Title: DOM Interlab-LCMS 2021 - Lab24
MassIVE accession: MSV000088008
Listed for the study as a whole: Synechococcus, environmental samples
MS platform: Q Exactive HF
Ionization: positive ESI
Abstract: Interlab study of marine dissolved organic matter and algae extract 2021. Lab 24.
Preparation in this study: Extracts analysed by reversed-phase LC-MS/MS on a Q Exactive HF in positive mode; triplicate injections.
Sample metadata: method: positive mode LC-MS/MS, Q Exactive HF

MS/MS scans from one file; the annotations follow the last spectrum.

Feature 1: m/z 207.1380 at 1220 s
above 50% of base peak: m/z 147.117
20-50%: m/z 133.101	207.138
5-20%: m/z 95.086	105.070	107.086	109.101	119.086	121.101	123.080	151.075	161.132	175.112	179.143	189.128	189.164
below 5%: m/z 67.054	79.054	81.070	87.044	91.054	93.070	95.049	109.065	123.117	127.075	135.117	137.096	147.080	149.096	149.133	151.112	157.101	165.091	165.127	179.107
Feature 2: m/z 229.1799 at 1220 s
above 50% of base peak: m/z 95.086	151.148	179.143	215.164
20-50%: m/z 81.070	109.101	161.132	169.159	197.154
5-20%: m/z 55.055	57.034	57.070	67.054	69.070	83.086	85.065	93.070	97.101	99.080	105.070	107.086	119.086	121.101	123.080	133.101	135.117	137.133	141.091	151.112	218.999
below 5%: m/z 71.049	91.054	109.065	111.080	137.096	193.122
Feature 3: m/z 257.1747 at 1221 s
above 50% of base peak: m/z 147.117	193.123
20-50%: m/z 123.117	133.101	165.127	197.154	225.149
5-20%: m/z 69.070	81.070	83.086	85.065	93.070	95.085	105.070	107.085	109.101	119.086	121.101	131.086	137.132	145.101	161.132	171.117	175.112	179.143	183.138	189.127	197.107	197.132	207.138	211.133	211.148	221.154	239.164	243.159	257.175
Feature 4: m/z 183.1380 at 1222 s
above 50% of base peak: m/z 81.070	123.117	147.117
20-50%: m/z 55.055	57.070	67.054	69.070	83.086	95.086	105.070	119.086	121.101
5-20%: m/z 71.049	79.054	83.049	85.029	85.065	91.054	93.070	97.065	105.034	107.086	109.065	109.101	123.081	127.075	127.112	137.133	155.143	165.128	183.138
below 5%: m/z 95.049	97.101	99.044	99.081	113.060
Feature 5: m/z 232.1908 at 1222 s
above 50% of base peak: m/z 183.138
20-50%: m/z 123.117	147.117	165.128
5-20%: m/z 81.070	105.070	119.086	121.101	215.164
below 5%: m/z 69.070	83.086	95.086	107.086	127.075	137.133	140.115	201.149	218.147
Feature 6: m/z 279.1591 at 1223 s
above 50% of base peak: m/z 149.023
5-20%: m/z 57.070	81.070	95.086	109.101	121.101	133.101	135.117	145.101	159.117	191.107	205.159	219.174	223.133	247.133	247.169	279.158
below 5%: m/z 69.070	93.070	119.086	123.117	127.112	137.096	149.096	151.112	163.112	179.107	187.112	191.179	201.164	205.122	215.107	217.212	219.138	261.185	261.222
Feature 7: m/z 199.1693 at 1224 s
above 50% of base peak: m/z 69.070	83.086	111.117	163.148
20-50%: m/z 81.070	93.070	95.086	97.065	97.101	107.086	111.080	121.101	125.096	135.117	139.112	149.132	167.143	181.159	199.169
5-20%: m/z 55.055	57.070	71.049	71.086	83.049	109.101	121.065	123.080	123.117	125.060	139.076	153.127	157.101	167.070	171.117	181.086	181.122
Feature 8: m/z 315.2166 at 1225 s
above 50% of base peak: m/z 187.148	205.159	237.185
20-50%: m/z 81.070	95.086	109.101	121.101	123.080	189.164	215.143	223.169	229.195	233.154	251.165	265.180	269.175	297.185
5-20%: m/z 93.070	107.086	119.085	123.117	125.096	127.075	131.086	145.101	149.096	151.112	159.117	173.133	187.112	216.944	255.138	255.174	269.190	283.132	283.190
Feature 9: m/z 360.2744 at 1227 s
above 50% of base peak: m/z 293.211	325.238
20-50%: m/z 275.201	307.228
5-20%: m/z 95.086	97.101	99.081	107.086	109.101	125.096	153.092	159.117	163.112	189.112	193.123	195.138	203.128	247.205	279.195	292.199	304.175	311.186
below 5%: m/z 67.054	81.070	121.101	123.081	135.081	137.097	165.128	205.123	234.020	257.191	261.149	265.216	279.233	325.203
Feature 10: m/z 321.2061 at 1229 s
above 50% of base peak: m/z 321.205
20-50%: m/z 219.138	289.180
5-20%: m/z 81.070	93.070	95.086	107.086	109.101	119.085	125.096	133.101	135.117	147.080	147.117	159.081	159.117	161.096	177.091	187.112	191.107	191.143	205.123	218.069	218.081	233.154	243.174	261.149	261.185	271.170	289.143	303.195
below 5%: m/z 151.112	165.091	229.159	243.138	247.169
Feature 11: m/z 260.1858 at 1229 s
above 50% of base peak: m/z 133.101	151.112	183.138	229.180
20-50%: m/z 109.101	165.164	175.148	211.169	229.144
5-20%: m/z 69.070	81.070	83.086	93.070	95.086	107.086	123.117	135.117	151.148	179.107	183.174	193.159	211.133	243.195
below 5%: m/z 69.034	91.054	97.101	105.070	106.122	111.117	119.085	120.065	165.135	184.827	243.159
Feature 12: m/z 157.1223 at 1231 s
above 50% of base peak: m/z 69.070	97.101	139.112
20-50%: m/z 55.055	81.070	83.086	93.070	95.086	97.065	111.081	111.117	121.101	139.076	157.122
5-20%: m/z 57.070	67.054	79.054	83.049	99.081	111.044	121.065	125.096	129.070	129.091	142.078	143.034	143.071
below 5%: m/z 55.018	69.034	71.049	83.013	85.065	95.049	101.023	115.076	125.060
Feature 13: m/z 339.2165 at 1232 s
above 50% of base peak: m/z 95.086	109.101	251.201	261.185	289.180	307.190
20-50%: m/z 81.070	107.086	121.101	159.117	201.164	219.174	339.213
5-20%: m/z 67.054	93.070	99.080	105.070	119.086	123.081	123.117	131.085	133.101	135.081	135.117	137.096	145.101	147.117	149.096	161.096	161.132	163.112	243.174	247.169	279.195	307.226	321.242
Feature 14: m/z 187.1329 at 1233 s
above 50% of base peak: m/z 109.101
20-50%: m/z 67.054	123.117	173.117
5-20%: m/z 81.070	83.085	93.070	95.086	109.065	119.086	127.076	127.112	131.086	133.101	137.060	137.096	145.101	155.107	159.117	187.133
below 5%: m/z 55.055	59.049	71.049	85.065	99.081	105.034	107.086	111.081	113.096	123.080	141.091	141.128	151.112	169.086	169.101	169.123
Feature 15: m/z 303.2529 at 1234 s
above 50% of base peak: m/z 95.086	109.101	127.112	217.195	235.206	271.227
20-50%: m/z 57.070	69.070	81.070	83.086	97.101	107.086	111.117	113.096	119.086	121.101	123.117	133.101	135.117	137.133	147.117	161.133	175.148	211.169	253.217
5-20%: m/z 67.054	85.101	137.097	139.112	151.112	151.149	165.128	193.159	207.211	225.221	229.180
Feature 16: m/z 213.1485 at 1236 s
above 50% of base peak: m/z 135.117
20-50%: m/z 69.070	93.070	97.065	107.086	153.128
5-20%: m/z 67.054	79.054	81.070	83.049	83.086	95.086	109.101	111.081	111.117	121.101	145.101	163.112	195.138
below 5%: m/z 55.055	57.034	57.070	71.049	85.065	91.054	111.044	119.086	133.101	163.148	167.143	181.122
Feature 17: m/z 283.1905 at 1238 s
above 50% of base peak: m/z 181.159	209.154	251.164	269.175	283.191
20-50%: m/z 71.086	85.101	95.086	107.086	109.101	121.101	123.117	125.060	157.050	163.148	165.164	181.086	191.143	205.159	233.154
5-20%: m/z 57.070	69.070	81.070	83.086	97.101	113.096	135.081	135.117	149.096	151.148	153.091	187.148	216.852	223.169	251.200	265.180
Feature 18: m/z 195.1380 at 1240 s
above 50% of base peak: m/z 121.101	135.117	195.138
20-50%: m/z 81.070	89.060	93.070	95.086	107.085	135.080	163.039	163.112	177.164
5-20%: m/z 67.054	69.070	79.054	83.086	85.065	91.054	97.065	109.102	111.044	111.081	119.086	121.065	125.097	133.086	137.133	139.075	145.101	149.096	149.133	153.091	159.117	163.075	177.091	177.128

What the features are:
1 (207.1380): Ion formula C13H19O2+; adduct and structure open. Confidence 1.00.
Peak formulas, by exact mass: 207.138 = C13H19O2+ precursor; 189.128 = C13H17O+ loss of H2O; 179.143 = C12H19O+ loss of CO; 175.112 = C12H15O+ loss of CH4O; 161.132 = C12H17+ loss of CH2O2; 151.075 = C9H11O2+ loss of C4H8; 147.117 = C11H15+ loss of C2H4O2; 135.117 = C10H15+ loss of C3H4O2; 133.101 = C10H13+ loss of C3H6O2; 123.117 = C9H15+ loss of C4H4O2; 123.080 = C8H11O+ loss of C5H8O; 121.101 = C9H13+ loss of C4H6O2; 119.086 = C9H11+ loss of C4H8O2; 109.101 = C8H13+ loss of C5H6O2; 107.086 = C8H11+ loss of C5H8O2; 105.070 = C8H9+ loss of C5H10O2; 95.086 = C7H11+ loss of C6H8O2; 81.070 = C6H9+ loss of C7H10O2; 79.054 = C6H7+ loss of C7H12O2
2 (229.1799): Ion C13H25O3+, likely [M+H]+ of C13H24O3; structure open. Likely class: Fatty Acyls. Confidence 0.97.
Peak formulas, by exact mass: 215.164 = C12H23O3+ loss of CH2; 197.154 = C12H21O2+ loss of CH4O; 179.143 = C12H19O+ loss of CH6O2; 169.159 = C11H21O+ loss of C2H4O2; 161.132 = C12H17+ loss of CH8O3; 151.148 = C11H19+ loss of C2H6O3; 151.112 = C10H15O+ loss of C3H10O2; 141.091 = C8H13O2+ loss of C5H12O; 137.133 = C10H17+ loss of C3H8O3; 135.117 = C10H15+ loss of C3H10O3; 133.101 = C10H13+ loss of C3H12O3; 123.080 = C8H11O+ loss of C5H14O2; 121.101 = C9H13+ loss of C4H12O3; 119.086 = C9H11+ loss of C4H14O3; 111.080 = C7H11O+ loss of C6H14O2; 109.101 = C8H13+ loss of C5H12O3; 109.065 = C7H9O+ loss of C6H16O2; 107.086 = C8H11+ loss of C5H14O3; 105.070 = C8H9+ loss of C5H16O3; 99.080 = C6H11O+ loss of C7H14O2; 97.101 = C7H13+ loss of C6H12O3; 95.086 = C7H11+ loss of C6H14O3; 93.070 = C7H9+ loss of C6H16O3; 91.054 = C7H7+ loss of C6H18O3; 85.065 = C5H9O+ loss of C8H16O2; 83.086 = C6H11+ loss of C7H14O3; 81.070 = C6H9+ loss of C7H16O3; 71.049 = C4H7O+ loss of C9H18O2; 69.070 = C5H9+ loss of C8H16O3; 67.054 = C5H7+ loss of C8H18O3; 57.070 = C4H9+ loss of C9H16O3; 57.034 = C3H5O+ loss of C10H20O2; 55.055 = C4H7+ loss of C9H18O3
3 (257.1747): Ion formula C14H25O4+; adduct and structure open. Confidence 1.00.
Peak formulas, by exact mass: 257.175 = C14H25O4+ precursor; 243.159 = C13H23O4+ loss of CH2; 239.164 = C14H23O3+ loss of H2O; 225.149 = C13H21O3+ loss of CH4O; 221.154 = C14H21O2+ loss of 2 H2O; 211.133 = C12H19O3+ loss of C2H6O; 207.138 = C13H19O2+ loss of CH6O2; 197.154 = C12H21O2+ loss of C2H4O2; 193.123 = C12H17O2+ loss of C2H8O2; 189.127 = C13H17O+ loss of CH8O3; 183.138 = C11H19O2+ loss of C3H6O2; 179.143 = C12H19O+ loss of C2H6O3; 175.112 = C12H15O+ loss of C2H10O3; 171.117 = C13H15+ loss of CH10O4; 165.127 = C11H17O+ loss of C3H8O3; 161.132 = C12H17+ loss of C2H8O4; 147.117 = C11H15+ loss of C3H10O4; 145.101 = C11H13+ loss of C3H12O4; 137.132 = C10H17+ loss of C4H8O4; 133.101 = C10H13+ loss of C4H12O4; 131.086 = C10H11+ loss of C4H14O4; 123.117 = C9H15+ loss of C5H10O4; 121.101 = C9H13+ loss of C5H12O4; 119.086 = C9H11+ loss of C5H14O4; 109.101 = C8H13+ loss of C6H12O4; 107.085 = C8H11+ loss of C6H14O4; 105.070 = C8H9+ loss of C6H16O4; 95.085 = C7H11+ loss of C7H14O4; 93.070 = C7H9+ loss of C7H16O4; 85.065 = C5H9O+ loss of C9H16O3; 83.086 = C6H11+ loss of C8H14O4; 81.070 = C6H9+ loss of C8H16O4; 69.070 = C5H9+ loss of C9H16O4
4 (183.1380): Ion formula C11H19O2+; adduct and structure open. Confidence 1.00. Possibly an in-source product of 5.
Peak formulas, by exact mass: 183.138 = C11H19O2+ precursor; 165.128 = C11H17O+ loss of H2O; 155.143 = C10H19O+ loss of CO; 147.117 = C11H15+ loss of 2 H2O; 137.133 = C10H17+ loss of CH2O2; 127.112 = C8H15O+ loss of C3H4O; 127.075 = C7H11O2+ loss of C4H8; 123.117 = C9H15+ loss of C2H4O2; 123.081 = C8H11O+ loss of C3H8O; 121.101 = C9H13+ loss of C2H6O2; 119.086 = C9H11+ loss of C2H8O2; 113.060 = C6H9O2+ loss of C5H10; 109.101 = C8H13+ loss of C3H6O2; 109.065 = C7H9O+ loss of C4H10O; 107.086 = C8H11+ loss of C3H8O2; 105.070 = C8H9+ loss of C3H10O2; 99.044 = C5H7O2+ loss of C6H12; 97.065 = C6H9O+ loss of C5H10O; 95.086 = C7H11+ loss of C4H8O2; 95.049 = C6H7O+ loss of C5H12O; 93.070 = C7H9+ loss of C4H10O2; 91.054 = C7H7+ loss of C4H12O2; 85.065 = C5H9O+ loss of C6H10O; 85.029 = C4H5O2+ loss of C7H14; 83.086 = C6H11+ loss of C5H8O2; 83.049 = C5H7O+ loss of C6H12O; 81.070 = C6H9+ loss of C5H10O2; 79.054 = C6H7+ loss of C5H12O2; 71.049 = C4H7O+ loss of C7H12O; 69.070 = C5H9+ loss of C6H10O2; 67.054 = C5H7+ loss of C6H12O2; 57.070 = C4H9+ loss of C7H10O2; 55.055 = C4H7+ loss of C7H12O2
5 (232.1908): Ion formula C12H26NO3+; adduct and structure open. Likely class: Fatty Acyls.
Peak formulas, by exact mass: 215.164 = C12H23O3+ loss of NH3; 183.138 = C11H19O2+ loss of CH7NO; 165.128 = C11H17O+ loss of CH9NO2; 147.117 = C11H15+ loss of CH11NO3; 123.117 = C9H15+ loss of C3H11NO3; 121.101 = C9H13+ loss of C3H13NO3; 119.086 = C9H11+ loss of C3H15NO3; 105.070 = C8H9+ loss of C4H17NO3; 95.086 = C7H11+ loss of C5H15NO3; 81.070 = C6H9+ loss of C6H17NO3
6 (279.1591): Ion formula C16H23O4+; adduct and structure open. Likely class: Benzene and substituted derivatives. May be an in-source fragment.
Peak formulas, by exact mass: 279.158 = C16H23O4+ precursor; 247.133 = C15H19O3+ loss of CH4O; 223.133 = C13H19O3+ loss of C3H4O; 219.138 = C14H19O2+ loss of C2H4O2; 205.159 = C14H21O+ loss of C2H2O3; 201.164 = C15H21+ loss of CH2O4; 191.107 = C12H15O2+ loss of C4H8O2; 163.112 = C11H15O+ loss of C5H8O3; 159.117 = C12H15+ loss of C4H8O4; 149.096 = C10H13O+ loss of C6H10O3; 149.023 = C8H5O3+ loss of C8H18O; 145.101 = C11H13+ loss of C5H10O4; 135.117 = C10H15+ loss of C6H8O4; 133.101 = C10H13+ loss of C6H10O4; 127.112 = C8H15O+ loss of C8H8O3; 121.101 = C9H13+ loss of C7H10O4; 109.101 = C8H13+ loss of C8H10O4; 95.086 = C7H11+ loss of C9H12O4; 81.070 = C6H9+ loss of C10H14O4; 57.070 = C4H9+
7 (199.1693): Ion C12H23O2+, likely [M+H]+ of C12H22O2; structure open.
Peak formulas, by exact mass: 199.169 = C12H23O2+ precursor; 181.159 = C12H21O+ loss of H2O; 167.143 = C11H19O+ loss of CH4O; 163.148 = C12H19+ loss of 2 H2O; 153.127 = C10H17O+ loss of C2H6O; 149.132 = C11H17+ loss of CH6O2; 139.112 = C9H15O+ loss of C3H8O; 135.117 = C10H15+ loss of C2H8O2; 125.096 = C8H13O+ loss of C4H10O; 123.117 = C9H15+ loss of C3H8O2; 121.101 = C9H13+ loss of C3H10O2; 111.117 = C8H15+ loss of C4H8O2; 111.080 = C7H11O+ loss of C5H12O; 109.101 = C8H13+ loss of C4H10O2; 107.086 = C8H11+ loss of C4H12O2; 97.101 = C7H13+ loss of C5H10O2; 97.065 = C6H9O+ loss of C6H14O; 95.086 = C7H11+ loss of C5H12O2; 93.070 = C7H9+ loss of C5H14O2; 83.086 = C6H11+ loss of C6H12O2; 83.049 = C5H7O+ loss of C7H16O; 81.070 = C6H9+ loss of C6H14O2; 71.086 = C5H11+ loss of C7H12O2; 71.049 = C4H7O+ loss of C8H16O; 69.070 = C5H9+ loss of C7H14O2; 57.070 = C4H9+ loss of C8H14O2; 55.055 = C4H7+ loss of C8H16O2
8 (315.2166): Ion C17H31O5+, likely [M+H]+ of C17H30O5; structure open.
Peak formulas, by exact mass: 283.190 = C16H27O4+ loss of CH4O; 269.175 = C15H25O4+ loss of C2H6O; 265.180 = C16H25O3+ loss of CH6O2; 251.165 = C15H23O3+ loss of C2H8O2; 237.185 = C15H25O2+ loss of C2H6O3; 233.154 = C15H21O2+ loss of C2H10O3; 223.169 = C14H23O2+ loss of C3H8O3; 215.143 = C15H19O+ loss of C2H12O4; 205.159 = C14H21O+ loss of C3H10O4; 189.164 = C14H21+ loss of C3H10O5; 187.148 = C14H19+ loss of C3H12O5; 173.133 = C13H17+ loss of C4H14O5; 159.117 = C12H15+ loss of C5H16O5; 151.112 = C10H15O+ loss of C7H16O4; 149.096 = C10H13O+ loss of C7H18O4; 145.101 = C11H13+ loss of C6H18O5; 131.086 = C10H11+ loss of C7H20O5; 127.075 = C7H11O2+ loss of C10H20O3; 125.096 = C8H13O+ loss of C9H18O4; 123.117 = C9H15+ loss of C8H16O5; 123.080 = C8H11O+ loss of C9H20O4; 121.101 = C9H13+ loss of C8H18O5; 119.085 = C9H11+ loss of C8H20O5; 109.101 = C8H13+; 107.086 = C8H11+; 95.086 = C7H11+; 93.070 = C7H9+; 81.070 = C6H9+
9 (360.2744): Ion C19H38NO5+, likely [M+NH4]+ of C19H34O5; structure open. Confidence 0.96.
Peak formulas, by exact mass: 325.238 = C19H33O4+ loss of H2O + NH3; 307.228 = C19H31O3+ loss of 2 H2O + NH3; 293.211 = C18H29O3+ loss of CH9NO2; 279.233 = C18H31O2+ loss of CH7NO3; 279.195 = C17H27O3+ loss of C2H11NO2; 275.201 = C18H27O2+ loss of CH11NO3; 265.216 = C17H29O2+ loss of C2H9NO3; 257.191 = C18H25O+ loss of CH13NO4; 247.205 = C17H27O+ loss of C2H11NO4; 203.128 = C10H19O4+ loss of C9H19NO; 195.138 = C12H19O2+ loss of C7H19NO3; 193.123 = C12H17O2+ loss of C7H21NO3; 189.112 = C9H17O4+ loss of C10H21NO; 165.128 = C11H17O+ loss of C8H21NO4; 163.112 = C11H15O+ loss of C8H23NO4; 159.117 = C12H15+; 153.092 = C9H13O2+; 137.097 = C9H13O+; 135.081 = C9H11O+; 125.096 = C8H13O+; 123.081 = C8H11O+; 121.101 = C9H13+; 109.101 = C8H13+; 107.086 = C8H11+; 99.081 = C6H11O+; 97.101 = C7H13+; 95.086 = C7H11+; 81.070 = C6H9+; 67.054 = C5H7+
10 (321.2061): Ion formula C19H29O4+; adduct and structure open.
Peak formulas, by exact mass: 321.205 = C19H29O4+ precursor; 303.195 = C19H27O3+ loss of H2O; 289.180 = C18H25O3+ loss of CH4O; 271.170 = C18H23O2+ loss of CH6O2; 261.185 = C17H25O2+ loss of C2H4O2; 261.149 = C16H21O3+ loss of C3H8O; 247.169 = C16H23O2+ loss of C3H6O2; 243.174 = C17H23O+ loss of C2H6O3; 243.138 = C16H19O2+ loss of C3H10O2; 233.154 = C15H21O2+ loss of C4H8O2; 229.159 = C16H21O+ loss of C3H8O3; 219.138 = C14H19O2+ loss of C5H10O2; 205.123 = C13H17O2+ loss of C6H12O2; 191.143 = C13H19O+ loss of C6H10O3; 191.107 = C12H15O2+ loss of C7H14O2; 187.112 = C13H15O+ loss of C6H14O3; 177.091 = C11H13O2+ loss of C8H16O2; 165.091 = C10H13O2+ loss of C9H16O2; 161.096 = C11H13O+ loss of C8H16O3; 159.117 = C12H15+ loss of C7H14O4; 159.081 = C11H11O+ loss of C8H18O3; 151.112 = C10H15O+ loss of C9H14O3; 147.117 = C11H15+ loss of C8H14O4; 147.080 = C10H11O+ loss of C9H18O3; 135.117 = C10H15+ loss of C9H14O4; 133.101 = C10H13+ loss of C9H16O4; 125.096 = C8H13O+ loss of C11H16O3; 119.085 = C9H11+; 109.101 = C8H13+; 107.086 = C8H11+; 95.086 = C7H11+; 93.070 = C7H9+; 81.070 = C6H9+
11 (260.1858): Ion formula C13H26NO4+; adduct and structure open.
Peak formulas, by exact mass: 243.159 = C13H23O4+ loss of NH3; 229.144 = C12H21O4+ loss of CH5N; 211.133 = C12H19O3+ loss of CH7NO; 183.174 = C12H23O+ loss of CH3NO3; 183.138 = C11H19O2+ loss of C2H7NO2; 179.107 = C11H15O2+ loss of C2H11NO2; 165.164 = C12H21+ loss of CH5NO4; 151.148 = C11H19+ loss of C2H7NO4; 151.112 = C10H15O+ loss of C3H11NO3; 135.117 = C10H15+ loss of C3H11NO4; 133.101 = C10H13+ loss of C3H13NO4; 123.117 = C9H15+ loss of C4H11NO4; 119.085 = C9H11+ loss of C4H15NO4; 109.101 = C8H13+ loss of C5H13NO4; 107.086 = C8H11+ loss of C5H15NO4; 105.070 = C8H9+ loss of C5H17NO4; 97.101 = C7H13+ loss of C6H13NO4; 95.086 = C7H11+ loss of C6H15NO4; 93.070 = C7H9+ loss of C6H17NO4; 91.054 = C7H7+ loss of C6H19NO4; 83.086 = C6H11+ loss of C7H15NO4; 81.070 = C6H9+ loss of C7H17NO4; 69.070 = C5H9+ loss of C8H17NO4
12 (157.1223): Ion C9H17O2+, likely [M+H]+ of C9H16O2; structure open. Likely class: Lactones.
Chance of each structure for C9H16O2 [M+H]+: Hept-trans-2-en-1-yl acetate, CCCCC=CCOC(C)=O 0.03; hex-2-en-1-yl propanoate, CCCC=CCOC(=O)CC 0.03; Delta-nonalactone, CCCCC1CCCC(=O)O1 0.03; Allyl hexanoate, C=CCOC(=O)CCCCC 0.03; not listed 0.88
Peak formulas, by exact mass: 157.122 = C9H17O2+ precursor; 139.112 = C9H15O+ loss of H2O; 129.091 = C7H13O2+ loss of C2H4; 125.096 = C8H13O+ loss of CH4O; 121.101 = C9H13+ loss of 2 H2O; 115.076 = C6H11O2+ loss of C3H6; 111.117 = C8H15+ loss of CH2O2; 111.081 = C7H11O+ loss of C2H6O; 99.081 = C6H11O+ loss of C3H6O; 97.101 = C7H13+ loss of C2H4O2; 97.065 = C6H9O+ loss of C3H8O; 95.086 = C7H11+ loss of C2H6O2; 93.070 = C7H9+ loss of C2H8O2; 83.086 = C6H11+ loss of C3H6O2; 83.049 = C5H7O+ loss of C4H10O; 81.070 = C6H9+ loss of C3H8O2; 79.054 = C6H7+ loss of C3H10O2; 71.049 = C4H7O+ loss of C5H10O; 69.070 = C5H9+ loss of C4H8O2; 67.054 = C5H7+ loss of C4H10O2; 57.070 = C4H9+ loss of C5H8O2; 55.055 = C4H7+ loss of C5H10O2
13 (339.2165): Ion formula C19H31O5+; adduct and structure open. Confidence 1.00.
Peak formulas, by exact mass: 339.213 = C19H31O5+ precursor; 307.190 = C18H27O4+ loss of CH4O; 289.180 = C18H25O3+ loss of CH6O2; 279.195 = C17H27O3+ loss of C2H4O2; 261.185 = C17H25O2+ loss of C2H6O3; 251.201 = C16H27O2+ loss of C3H4O3; 247.169 = C16H23O2+ loss of C3H8O3; 243.174 = C17H23O+ loss of C2H8O4; 219.174 = C15H23O+ loss of C4H8O4; 201.164 = C15H21+ loss of C4H10O5; 163.112 = C11H15O+ loss of C8H16O4; 161.132 = C12H17+ loss of C7H14O5; 161.096 = C11H13O+ loss of C8H18O4; 159.117 = C12H15+ loss of C7H16O5; 149.096 = C10H13O+ loss of C9H18O4; 147.117 = C11H15+ loss of C8H16O5; 145.101 = C11H13+ loss of C8H18O5; 137.096 = C9H13O+; 135.117 = C10H15+; 135.081 = C9H11O+; 133.101 = C10H13+; 131.085 = C10H11+; 123.117 = C9H15+; 123.081 = C8H11O+; 121.101 = C9H13+; 119.086 = C9H11+; 109.101 = C8H13+; 107.086 = C8H11+; 105.070 = C8H9+; 99.080 = C6H11O+; 95.086 = C7H11+; 93.070 = C7H9+; 81.070 = C6H9+; 67.054 = C5H7+
14 (187.1329): Ion formula C10H19O3+; adduct and structure open.
Peak formulas, by exact mass: 187.133 = C10H19O3+ precursor; 173.117 = C9H17O3+ loss of CH2; 155.107 = C9H15O2+ loss of CH4O; 151.112 = C10H15O+ loss of 2 H2O; 137.096 = C9H13O+ loss of CH6O2; 133.101 = C10H13+ loss of 3 H2O; 127.112 = C8H15O+ loss of C2H4O2; 127.076 = C7H11O2+ loss of C3H8O; 123.117 = C9H15+ loss of CH2O2 + H2O; 119.086 = C9H11+ loss of CH8O3; 109.101 = C8H13+ loss of C2H6O3; 109.065 = C7H9O+ loss of C3H10O2; 95.086 = C7H11+ loss of C3H8O3; 93.070 = C7H9+ loss of C3H10O3; 85.065 = C5H9O+ loss of C5H10O2; 83.085 = C6H11+ loss of C4H8O3; 81.070 = C6H9+ loss of C4H10O3; 71.049 = C4H7O+ loss of C6H12O2; 67.054 = C5H7+ loss of C5H12O3
15 (303.2529): Ion C17H35O4+, likely [M+H]+ of C17H34O4; structure open. Likely class: Fatty Acyls. Confidence 0.96.
Chance of each structure for C17H34O4 [M+H]+: methyl 10,16-dihydroxyhexadecanoate, COC(=O)CCCCCCCCC(O)CCCCCCO 0.28; methyl 9,16-dihydroxyhexadecanoate, COC(=O)CCCCCCCC(O)CCCCCCCO 0.14; methyl 7,16-dihydroxyhexadecanoate, COC(=O)CCCCCC(O)CCCCCCCCCO 0.04; methyl 8,16-dihydroxyhexadecanoate, COC(=O)CCCCCCC(O)CCCCCCCCO 0.03; not listed 0.51
Peak formulas, by exact mass: 271.227 = C16H31O3+ loss of CH4O; 253.217 = C16H29O2+ loss of CH6O2; 235.206 = C16H27O+ loss of CH8O3; 229.180 = C13H25O3+ loss of C4H10O; 225.221 = C15H29O+ loss of C2H6O3; 217.195 = C16H25+ loss of CH10O4; 207.211 = C15H27+ loss of C2H8O4; 165.128 = C11H17O+ loss of C6H18O3; 161.133 = C12H17+ loss of C5H18O4; 151.149 = C11H19+ loss of C6H16O4; 151.112 = C10H15O+ loss of C7H20O3; 147.117 = C11H15+ loss of C6H20O4; 139.112 = C9H15O+ loss of C8H20O3; 137.133 = C10H17+ loss of C7H18O4; 137.097 = C9H13O+ loss of C8H22O3; 135.117 = C10H15+ loss of C7H20O4; 133.101 = C10H13+ loss of C7H22O4; 127.112 = C8H15O+ loss of C9H20O3; 123.117 = C9H15+ loss of C8H20O4; 121.101 = C9H13+ loss of C8H22O4; 119.086 = C9H11+ loss of C8H24O4; 113.096 = C7H13O+ loss of C10H22O3; 111.117 = C8H15+ loss of C9H20O4; 109.101 = C8H13+ loss of C9H22O4; 107.086 = C8H11+ loss of C9H24O4; 97.101 = C7H13+; 95.086 = C7H11+; 85.101 = C6H13+; 83.086 = C6H11+; 81.070 = C6H9+; 69.070 = C5H9+; 67.054 = C5H7+; 57.070 = C4H9+
16 (213.1485): Ion formula C12H21O3+; adduct and structure open. Confidence 1.00.
Peak formulas, by exact mass: 195.138 = C12H19O2+ loss of H2O; 163.112 = C11H15O+ loss of CH6O2; 153.128 = C10H17O+ loss of C2H4O2; 145.101 = C11H13+ loss of CH8O3; 135.117 = C10H15+ loss of C2H6O3; 121.101 = C9H13+ loss of C3H8O3; 111.117 = C8H15+ loss of C4H6O3; 111.081 = C7H11O+ loss of C5H10O2; 109.101 = C8H13+ loss of C4H8O3; 107.086 = C8H11+ loss of C4H10O3; 97.065 = C6H9O+ loss of C6H12O2; 95.086 = C7H11+ loss of C5H10O3; 93.070 = C7H9+ loss of C5H12O3; 83.086 = C6H11+ loss of C6H10O3; 83.049 = C5H7O+ loss of C7H14O2; 81.070 = C6H9+ loss of C6H12O3; 79.054 = C6H7+ loss of C6H14O3; 69.070 = C5H9+ loss of C7H12O3; 67.054 = C5H7+ loss of C7H14O3; 55.055 = C4H7+ loss of C8H14O3
17 (283.1905): Ion formula C16H27O4+; adduct and structure open. Confidence 0.97.
Peak formulas, by exact mass: 283.191 = C16H27O4+ precursor; 269.175 = C15H25O4+ loss of CH2; 265.180 = C16H25O3+ loss of H2O; 251.164 = C15H23O3+ loss of CH4O; 233.154 = C15H21O2+ loss of CH6O2; 223.169 = C14H23O2+ loss of C2H4O2; 209.154 = C13H21O2+ loss of C3H6O2; 205.159 = C14H21O+ loss of C2H6O3; 191.143 = C13H19O+ loss of C3H8O3; 187.148 = C14H19+ loss of C2H8O4; 181.159 = C12H21O+ loss of C4H6O3; 181.086 = C10H13O3+ loss of C6H14O; 165.164 = C12H21+ loss of C4H6O4; 163.148 = C12H19+ loss of C4H8O4; 157.050 = C7H9O4+ loss of C9H18; 153.091 = C9H13O2+ loss of C7H14O2; 151.148 = C11H19+ loss of C5H8O4; 149.096 = C10H13O+ loss of C6H14O3; 135.117 = C10H15+ loss of C6H12O4; 135.081 = C9H11O+ loss of C7H16O3; 125.060 = C7H9O2+ loss of C9H18O2; 123.117 = C9H15+ loss of C7H12O4; 121.101 = C9H13+ loss of C7H14O4; 113.096 = C7H13O+ loss of C9H14O3; 109.101 = C8H13+ loss of C8H14O4; 107.086 = C8H11+ loss of C8H16O4; 97.101 = C7H13+ loss of C9H14O4; 95.086 = C7H11+ loss of C9H16O4; 85.101 = C6H13+ loss of C10H14O4; 83.086 = C6H11+; 81.070 = C6H9+; 71.086 = C5H11+; 69.070 = C5H9+; 57.070 = C4H9+
18 (195.1380): Ion formula C12H19O2+; adduct and structure open.
Peak formulas, by exact mass: 195.138 = C12H19O2+ precursor; 177.128 = C12H17O+ loss of H2O; 163.112 = C11H15O+ loss of CH4O; 159.117 = C12H15+ loss of 2 H2O; 153.091 = C9H13O2+ loss of C3H6; 149.133 = C11H17+ loss of CH2O2; 149.096 = C10H13O+ loss of C2H6O; 145.101 = C11H13+ loss of CH6O2; 139.075 = C8H11O2+ loss of C4H8; 137.133 = C10H17+ loss of C2H2O2; 135.117 = C10H15+ loss of C2H4O2; 135.080 = C9H11O+ loss of C3H8O; 125.097 = C8H13O+ loss of C4H6O; 121.101 = C9H13+ loss of C3H6O2; 121.065 = C8H9O+ loss of C4H10O; 119.086 = C9H11+ loss of C3H8O2; 111.081 = C7H11O+ loss of C5H8O; 111.044 = C6H7O2+ loss of C6H12; 109.102 = C8H13+ loss of C4H6O2; 107.085 = C8H11+ loss of C4H8O2; 97.065 = C6H9O+ loss of C6H10O; 95.086 = C7H11+ loss of C5H8O2; 93.070 = C7H9+ loss of C5H10O2; 91.054 = C7H7+ loss of C5H12O2; 85.065 = C5H9O+ loss of C7H10O; 83.086 = C6H11+ loss of C6H8O2; 81.070 = C6H9+ loss of C6H10O2; 79.054 = C6H7+ loss of C6H12O2; 69.070 = C5H9+ loss of C7H10O2; 67.054 = C5H7+ loss of C7H12O2
